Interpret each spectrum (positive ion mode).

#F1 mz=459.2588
81.070 / 29 C6H9+, 91.056 / 22, 93.070 / 26 C7H9+, 95.051 / 17, 95.086 / 24 C7H11+
97.102 / 32 C7H13+, 99.045 / 30, 105.070 / 22 C8H9+, 107.087 / 45, 109.066 / 18
109.103 / 52, 125.096 / 69, 133.101 / 87 C10H13+, 151.112 / 66 C10H15O+, 189.112 / 43 C9H17O4+
227.127 / 79 C12H19O4+, 245.142 / 38, 253.143 / 100 C14H21O4+, 254.146 / 18, 271.153 / 58 C14H23O5+
423.237 / 30 C23H35O7+, 441.248 / 31 C23H37O8+
Call: Composition C23H39O9+; not identified further. Retention 4.3 min.

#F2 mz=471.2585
81.070 / 9 C6H9+, 83.086 / 7 C6H11+, 93.070 / 11 C7H9+, 95.086 / 12 C7H11+, 97.102 / 21 C7H13+
107.086 / 14 C8H11+, 109.101 / 8 C8H13+, 119.086 / 7 C9H11+, 121.101 / 8, 125.096 / 32
135.117 / 18 C10H15+, 137.132 / 7 C10H17+, 145.101 / 12 C11H13+, 163.112 / 33 C11H15O+, 181.122 / 8 C11H17O2+
189.112 / 33 C9H17O4+, 227.128 / 100 C12H19O4+, 228.131 / 15, 245.138 / 47 C12H21O5+, 283.154 / 14 C15H23O5+
453.248 / 23 C24H37O8+, 454.251 / 8
Call: Best ion formula, uncertain: C24H39O9+. Retention 4.4 min.

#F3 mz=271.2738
81.070 / 17 C6H9+, 83.086 / 15 C6H11+, 91.055 / 9 C7H7+, 93.070 / 12 C7H9+, 95.086 / 14 C7H11+
97.102 / 9 C7H13+, 99.008 / 10, 107.086 / 10 C8H11+, 109.029 / 8, 109.101 / 13 C8H13+
119.086 / 9 C9H11+, 133.101 / 31 C10H13+, 151.112 / 16, 161.096 / 29, 179.107 / 15
189.091 / 17, 207.101 / 8, 225.112 / 18, 240.232 / 100 C15H30NO+, 241.235 / 21
254.247 / 13 C16H32NO+, 271.274 / 33 precursor
Call: Ion C16H35N2O+, likely [M+H]+ of C16H34N2O; structure open. Retention 4.4 min.

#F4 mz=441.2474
81.071 / 48 C6H9+, 83.086 / 33 C6H11+, 93.071 / 38, 95.086 / 35 C7H11+, 97.102 / 73 C7H13+
99.046 / 31, 107.086 / 67 C8H11+, 109.065 / 23 C7H9O+, 109.101 / 79 C8H13+, 119.086 / 26 C9H11+
121.101 / 35, 125.096 / 100, 133.101 / 78 C10H13+, 135.119 / 31, 149.060 / 25 C9H9O2+
151.112 / 56 C10H15O+, 189.112 / 62 C9H17O4+, 209.117 / 26 C12H17O3+, 227.127 / 67 C12H19O4+, 253.143 / 37 C14H21O4+
425.255 / 28, 441.247 / 82 precursor
Call: Best ion formula, uncertain: C23H37O8+. Retention 4.4 min.

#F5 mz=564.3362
81.070 / 24 C6H9+, 83.086 / 39 C6H11+, 93.070 / 21 C7H9+, 95.086 / 22 C7H11+, 97.102 / 43 C7H13+
107.086 / 33 C8H11+, 109.101 / 21 C8H13+, 111.081 / 27 C7H11O+, 125.096 / 100, 143.070 / 30 C7H11O3+
175.097 / 26 C8H15O4+, 189.112 / 74 C9H17O4+, 213.115 / 28 C14H15NO+•, 227.127 / 94 C12H19O4+, 245.142 / 56 C15H19NO2+•
341.195 / 26 C18H29O6+, 359.214 / 27, 369.229 / 28 C20H33O6+, 387.244 / 24, 415.233 / 20 C21H35O8+
511.288 / 29 C27H43O9+, 529.297 / 30
Call: Composition C27H50NO11+; not identified further. Retention 4.5 min.

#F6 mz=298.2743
81.070 / 16 C6H9+, 83.050 / 5 C5H7O+, 83.087 / 9, 93.071 / 9, 95.086 / 19 C7H11+
97.102 / 7 C7H13+, 99.057 / 7, 107.086 / 8 C8H11+, 109.102 / 12 C8H13+, 121.101 / 7
123.081 / 5, 133.103 / 7, 200.201 / 6 C12H26NO+, 240.232 / 9 C15H30NO+, 250.253 / 10 C17H32N+
260.236 / 8, 262.252 / 6 C18H32N+, 278.247 / 9, 280.263 / 100 C18H34NO+, 281.222 / 6
281.267 / 26, 298.279 / 21
Call: Ion C18H36NO2+, likely [M+H]+ of C18H35NO2; structure open. Retention 4.5 min.

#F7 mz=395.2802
81.070 / 23 C6H9+, 85.066 / 22, 93.070 / 34 C7H9+, 95.050 / 20 C6H7O+, 95.086 / 39 C7H11+
99.044 / 35 C5H7O2+, 107.086 / 41 C8H11+, 109.065 / 22 C7H9O+, 109.103 / 32, 119.087 / 22
121.101 / 26, 123.082 / 30, 125.096 / 100, 127.112 / 39 C8H15O+, 133.101 / 22 C10H13+
149.096 / 24 C10H13O+, 151.112 / 23 C10H15O+, 155.109 / 24, 165.128 / 22 C11H17O+, 189.130 / 26
221.157 / 22, 359.265 / 22
Call: Composition C23H39O5+; not identified further. Retention 4.6 min.

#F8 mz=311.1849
81.070 / 9 C6H9+, 93.070 / 9 C7H9+, 95.086 / 11 C7H11+, 99.044 / 8 C5H7O2+, 107.086 / 7 C8H11+
109.101 / 8 C8H13+, 111.044 / 6 C6H7O2+, 119.086 / 5 C9H11+, 121.101 / 7, 125.096 / 6
127.112 / 13 C8H15O+, 153.054 / 10 C8H9O3+, 155.106 / 15 C9H15O2+, 209.117 / 100 C12H17O3+, 210.120 / 15
237.112 / 83 C13H17O4+, 238.115 / 15, 255.122 / 18 C13H19O5+, 275.201 / 7, 293.174 / 9 C17H25O4+
293.210 / 9, 311.185 / 8 precursor
Call: Best ion formula, uncertain: C17H27O5+. Retention 4.6 min.

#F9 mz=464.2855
83.086 / 40 C6H11+, 97.102 / 41 C7H13+, 107.086 / 26 C8H11+, 111.081 / 32 C7H11O+, 125.096 / 79
135.081 / 15, 139.075 / 18 C8H11O2+, 157.086 / 28 C8H13O3+, 171.138 / 16 C10H19O2+, 175.097 / 29 C8H15O4+
189.112 / 65 C9H17O4+, 203.131 / 31 C13H17NO+•, 213.112 / 35 C11H17O4+, 217.147 / 18 C14H19NO+•, 227.127 / 100 C12H19O4+
228.131 / 16, 231.126 / 28 C14H17NO2+•, 245.138 / 92 C12H21O5+, 259.153 / 46 C13H23O5+, 273.169 / 22 C14H25O5+
429.248 / 86 C22H37O8+, 430.252 / 22
Call: Composition C22H42NO9+; not identified further. Retention 4.6 min.

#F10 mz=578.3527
83.086 / 49 C6H11+, 97.102 / 53 C7H13+, 107.086 / 22 C8H11+, 111.081 / 32 C7H11O+, 125.096 / 88
129.091 / 17 C7H13O2+, 153.093 / 16, 157.086 / 20 C8H13O3+, 171.101 / 20 C9H15O3+, 175.096 / 49 C8H15O4+
189.112 / 86 C9H17O4+, 213.112 / 50 C11H17O4+, 227.128 / 100 C12H19O4+, 245.142 / 38 C15H19NO2+•, 355.211 / 45 C19H31O6+
369.227 / 28 C20H33O6+, 373.222 / 49 C19H33O7+, 387.237 / 31 C20H35O7+, 401.216 / 34 C20H33O8+, 415.232 / 20 C21H35O8+
525.304 / 41 C28H45O9+, 543.315 / 34 C28H47O10+
Call: Composition C28H52NO11+; not identified further. Class: Glycerolipids. Retention 4.6 min.

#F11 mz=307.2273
81.070 / 45 C6H9+, 83.086 / 46 C6H11+, 93.070 / 100 C7H9+, 95.086 / 44 C7H11+, 107.086 / 77 C8H11+
109.101 / 43 C8H13+, 119.086 / 43 C9H11+, 121.101 / 39, 123.081 / 31, 127.112 / 57 C8H15O+
133.101 / 31 C10H13+, 135.080 / 85, 145.103 / 35, 147.117 / 91 C11H15+, 153.091 / 86 C9H13O2+
189.127 / 45 C13H17O+, 191.107 / 31 C12H15O2+, 207.138 / 54 C13H19O2+, 229.195 / 38 C17H25+, 289.184 / 30
289.221 / 68, 291.200 / 29
Call: Ion C19H31O3+, likely [M+H]+ of C19H30O3; structure open. Retention 4.7 min.

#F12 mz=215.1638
79.055 / 3, 81.070 / 39 C6H9+, 83.086 / 21 C6H11+, 85.065 / 4, 91.055 / 4 C7H7+
93.070 / 16 C7H9+, 95.086 / 10 C7H11+, 97.102 / 8 C7H13+, 105.070 / 6 C8H9+, 107.086 / 6 C8H11+
109.101 / 10 C8H13+, 111.082 / 8, 123.117 / 100 C9H15+, 124.120 / 12, 125.098 / 4
133.101 / 41 C10H13+, 134.105 / 5, 141.127 / 5 C9H17O+, 151.112 / 12 C10H15O+, 169.125 / 7
187.133 / 56 C10H19O3+, 188.139 / 7
Call: Ion C12H23O3+, likely [M+H]+ of C12H22O3; structure open. Class: Fatty Acyls. Retention 4.7 min.
Candidates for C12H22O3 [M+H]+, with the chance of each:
  ethyl 9-oxodecanoate, CCOC(=O)CCCCCCCC(C)=O: 0.43
  not listed: 0.57

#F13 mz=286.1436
81.070 / 3, 83.086 / 2, 84.081 / 3 C5H10N+, 86.097 / 3 C5H12N+, 93.070 / 2
95.086 / 4, 109.102 / 2, 112.076 / 5 C6H10NO+, 115.054 / 3 C9H7+, 135.044 / 18 C8H7O2+
143.049 / 5 C10H7O+, 167.107 / 2, 171.044 / 5 C11H7O2+, 173.060 / 4 C11H9O2+, 201.055 / 100 C12H9O3+
202.058 / 17, 240.232 / 7, 241.235 / 3, 286.143 / 76 precursor
Call: Level 3: C17H19NO3 | [M+H]+ | Piperine or isomer | O=C(C=CC=Cc1ccc2c(c1)OCO2)N1CCCCC1. (Alkaloids and derivatives). Retention 4.7 min.

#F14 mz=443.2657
79.055 / 13 C6H7+, 81.070 / 16 C6H9+, 83.086 / 23 C6H11+, 93.070 / 15 C7H9+, 95.086 / 12 C7H11+
97.102 / 71 C7H13+, 99.044 / 11 C5H7O2+, 107.086 / 39 C8H11+, 109.101 / 14 C8H13+, 111.081 / 10 C7H11O+
121.101 / 8, 125.096 / 100, 126.099 / 9, 133.101 / 9 C10H13+, 135.080 / 24
143.106 / 8 C8H15O2+, 153.091 / 21 C9H13O2+, 171.104 / 12, 189.112 / 38 C9H17O4+, 217.143 / 29 C11H21O4+
227.127 / 26 C12H19O4+, 443.270 / 44
Call: Composition C23H39O8+; not identified further. Retention 4.8 min.

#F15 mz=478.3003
81.070 / 7 C6H9+, 83.086 / 13 C6H11+, 93.070 / 8 C7H9+, 97.102 / 53 C7H13+, 107.086 / 25 C8H11+
125.096 / 100, 126.100 / 11, 135.080 / 18, 153.091 / 21 C9H13O2+, 171.101 / 22 C9H15O3+
189.112 / 80 C9H17O4+, 190.115 / 9, 217.143 / 43 C11H21O4+, 227.127 / 99 C12H19O4+, 228.131 / 17
245.138 / 100 C12H21O5+, 246.141 / 15, 273.169 / 64 C14H25O5+, 274.173 / 14, 397.222 / 10 C21H33O7+
443.263 / 62 C23H39O8+, 444.267 / 21
Call: Ion C23H44NO9+, likely [M+NH4]+ of C23H40O9; structure open. Class: Glycerolipids. Retention 4.8 min.
Candidates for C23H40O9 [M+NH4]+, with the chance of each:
  CCOC(=O)CCCCCCCC(=O)OCC(O)COC(=O)CCCCCCCC(=O)O (in silico): 0.08
  CCOC(=O)CCCCCCCC(=O)OCC(CO)OC(=O)CCCCCCCC(=O)O (in silico): 0.06
  CCOC(=O)CCCCCCCC(=O)OC(CO)COC(=O)CCCCCCCC(=O)O (in silico): 0.03
  not listed: 0.83

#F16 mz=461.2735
83.086 / 16 C6H11+, 93.070 / 10 C7H9+, 97.102 / 64 C7H13+, 107.086 / 30 C8H11+, 119.086 / 53 C9H11+
120.089 / 10, 125.096 / 100, 135.080 / 32, 153.091 / 20 C9H13O2+, 171.101 / 17 C9H15O3+
189.112 / 78 C9H17O4+, 217.143 / 35 C11H21O4+, 227.127 / 81 C12H19O4+, 228.131 / 13, 230.247 / 79
231.251 / 91, 232.254 / 13, 245.138 / 72 C12H21O5+, 246.141 / 12, 273.169 / 40 C14H25O5+
443.263 / 40 C23H39O8+, 444.267 / 12
Call: Ion C23H41O9+, likely [M+H]+ of C23H40O9; structure open. Class: Glycerolipids. Retention 4.9 min.

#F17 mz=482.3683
81.071 / 30, 93.070 / 17 C7H9+, 95.050 / 12 C6H7O+, 95.086 / 24 C7H11+, 97.065 / 14 C6H9O+
99.044 / 21 C5H7O2+, 99.081 / 47 C6H11O+, 101.098 / 14, 107.087 / 21, 109.066 / 12
109.103 / 18, 115.076 / 33 C6H11O2+, 117.091 / 21 C6H13O2+, 119.086 / 12 C9H11+, 121.101 / 17
123.081 / 15, 125.096 / 19, 133.103 / 11, 149.098 / 11, 157.122 / 100 C9H17O2+
158.126 / 12, 239.129 / 11 C13H19O4+
Call: Ion C24H52NO8+, likely [M+NH4]+ of C24H48O8; structure open. Retention 4.9 min.

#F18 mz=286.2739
79.056 / 4, 81.070 / 10 C6H9+, 82.066 / 2, 83.086 / 7 C6H11+, 85.102 / 3
93.070 / 6 C7H9+, 95.086 / 12 C7H11+, 97.102 / 4 C7H13+, 107.086 / 4 C8H11+, 109.101 / 5 C8H13+
119.086 / 3, 121.101 / 6, 123.117 / 3, 135.117 / 3, 238.253 / 15 C16H32N+
239.260 / 3, 240.236 / 3, 250.253 / 10 C17H32N+, 268.223 / 4, 268.236 / 5
268.263 / 100 C17H34NO+, 269.267 / 24
Call: Ion C17H36NO2+, likely [M+H]+ of C17H35NO2; structure open. Class: Organooxygen compounds. Retention 4.9 min.

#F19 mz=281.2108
79.056 / 13, 81.070 / 27 C6H9+, 83.086 / 12 C6H11+, 93.070 / 28 C7H9+, 95.050 / 19 C6H7O+
95.087 / 29, 97.102 / 17 C7H13+, 99.044 / 15 C5H7O2+, 99.081 / 37 C6H11O+, 105.070 / 13 C8H9+
107.086 / 21 C8H11+, 109.101 / 27 C8H13+, 119.086 / 12 C9H11+, 121.101 / 17, 125.096 / 13
133.103 / 12, 135.080 / 13, 137.096 / 19 C9H13O+, 151.112 / 41 C10H15O+, 263.200 / 71 C17H27O2+
264.204 / 17, 281.211 / 100 precursor
Call: Composition C17H29O3+; not identified further. Retention 4.9 min.

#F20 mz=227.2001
79.055 / 15 C6H7+, 81.070 / 30 C6H9+, 83.086 / 26 C6H11+, 85.065 / 15 C5H9O+, 93.070 / 24 C7H9+
95.086 / 51 C7H11+, 97.065 / 16 C6H9O+, 97.102 / 31 C7H13+, 99.082 / 20, 107.086 / 32 C8H11+
109.101 / 98 C8H13+, 121.101 / 29, 123.081 / 24, 125.096 / 36, 127.113 / 18
133.101 / 15, 135.117 / 37, 149.132 / 22 C11H17+, 151.112 / 22, 191.179 / 28 C14H23+
209.153 / 24, 227.200 / 100 precursor
Call: Composition C14H27O2+; not identified further. Retention 4.9 min.

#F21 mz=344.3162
79.055 / 13 C6H7+, 81.070 / 34 C6H9+, 83.086 / 19 C6H11+, 93.070 / 20 C7H9+, 95.086 / 39 C7H11+
97.102 / 23 C7H13+, 107.086 / 19 C8H11+, 109.103 / 29, 121.103 / 15, 125.096 / 20
127.112 / 12 C8H15O+, 133.101 / 12 C10H13+, 135.117 / 16 C10H15+, 172.943 / 25, 190.953 / 22
240.232 / 27 C15H30NO+, 241.235 / 15, 278.284 / 21 C19H36N+, 306.278 / 12, 308.294 / 100 C20H38NO+
309.298 / 28, 341.130 / 20
Call: Ion C20H42NO3+, likely [M+H]+ of C20H41NO3; structure open. Retention 5.0 min.

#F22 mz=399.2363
79.055 / 8 C6H7+, 81.070 / 20 C6H9+, 83.086 / 29 C6H11+, 91.055 / 8 C7H7+, 93.071 / 23
95.087 / 18, 97.102 / 62 C7H13+, 107.086 / 27 C8H11+, 109.101 / 100 C8H13+, 110.105 / 10
111.082 / 14, 119.086 / 17 C9H11+, 121.103 / 7, 125.096 / 78, 135.080 / 9
149.060 / 8 C9H9O2+, 155.107 / 12 C9H15O2+, 171.102 / 10 C9H15O3+, 173.117 / 24 C9H17O3+, 189.112 / 55 C9H17O4+
227.127 / 32 C12H19O4+, 399.237 / 64 precursor
Call: Composition C21H35O7+; not identified further. May be an in-source fragment. Retention 5.0 min.

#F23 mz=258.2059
76.040 / 100 C2H6NO2+, 77.043 / 3, 81.070 / 7 C6H9+, 83.086 / 6 C6H11+, 85.102 / 13 C6H13+
95.086 / 22 C7H11+, 97.102 / 3 C7H13+, 109.101 / 15 C8H13+, 123.117 / 3 C9H15+, 183.174 / 14 C12H23O+
184.178 / 2, 258.206 / 2 precursor
Call: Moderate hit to N-Lauroylglycine, CCCCCCCCCCCC(=O)NCC(=O)O; C14H27NO3 as [M+H]+. The formula is firmer than the structure. Chain isomers are possible. Class: Organic acids and derivatives > Carboxylic acids and derivatives. Retention 5.0 min.

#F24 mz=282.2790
79.056 / 10, 81.070 / 28 C6H9+, 83.086 / 23 C6H11+, 93.070 / 18 C7H9+, 95.086 / 39 C7H11+
97.102 / 15 C7H13+, 99.045 / 16, 99.082 / 12, 107.086 / 18 C8H11+, 109.101 / 22 C8H13+
119.086 / 9 C9H11+, 121.101 / 19, 123.082 / 10, 123.117 / 10 C9H15+, 125.096 / 9
133.101 / 10 C10H13+, 134.068 / 11, 135.119 / 14, 237.185 / 12, 252.269 / 12 C17H34N+
264.273 / 10, 282.279 / 100 precursor
Call: Composition C18H36NO+; not identified further. Retention 5.1 min.

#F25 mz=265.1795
81.070 / 16 C6H9+, 83.086 / 11 C6H11+, 93.070 / 13 C7H9+, 95.086 / 21 C7H11+, 99.081 / 21 C6H11O+
105.070 / 10 C8H9+, 107.086 / 14 C8H11+, 109.101 / 13 C8H13+, 111.081 / 9 C7H11O+, 119.086 / 18 C9H11+
121.101 / 13, 123.044 / 14 C7H7O2+, 123.081 / 10, 125.023 / 11 C6H5O3+, 135.080 / 17
147.080 / 45 C10H11O+, 165.091 / 39 C10H13O2+, 167.107 / 10 C10H15O2+, 195.101 / 27 C11H15O3+, 209.117 / 9 C12H17O3+
247.169 / 16 C16H23O2+, 265.180 / 100 precursor
Call: Composition C16H25O3+; not identified further. Retention 5.1 min.

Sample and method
Source: Homo sapiens
Acquired on: Q Exactive
Preparation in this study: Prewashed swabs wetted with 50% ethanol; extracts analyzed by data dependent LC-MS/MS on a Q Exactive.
Extract: 50% ethanol swab
Material: skin and surface swab
Data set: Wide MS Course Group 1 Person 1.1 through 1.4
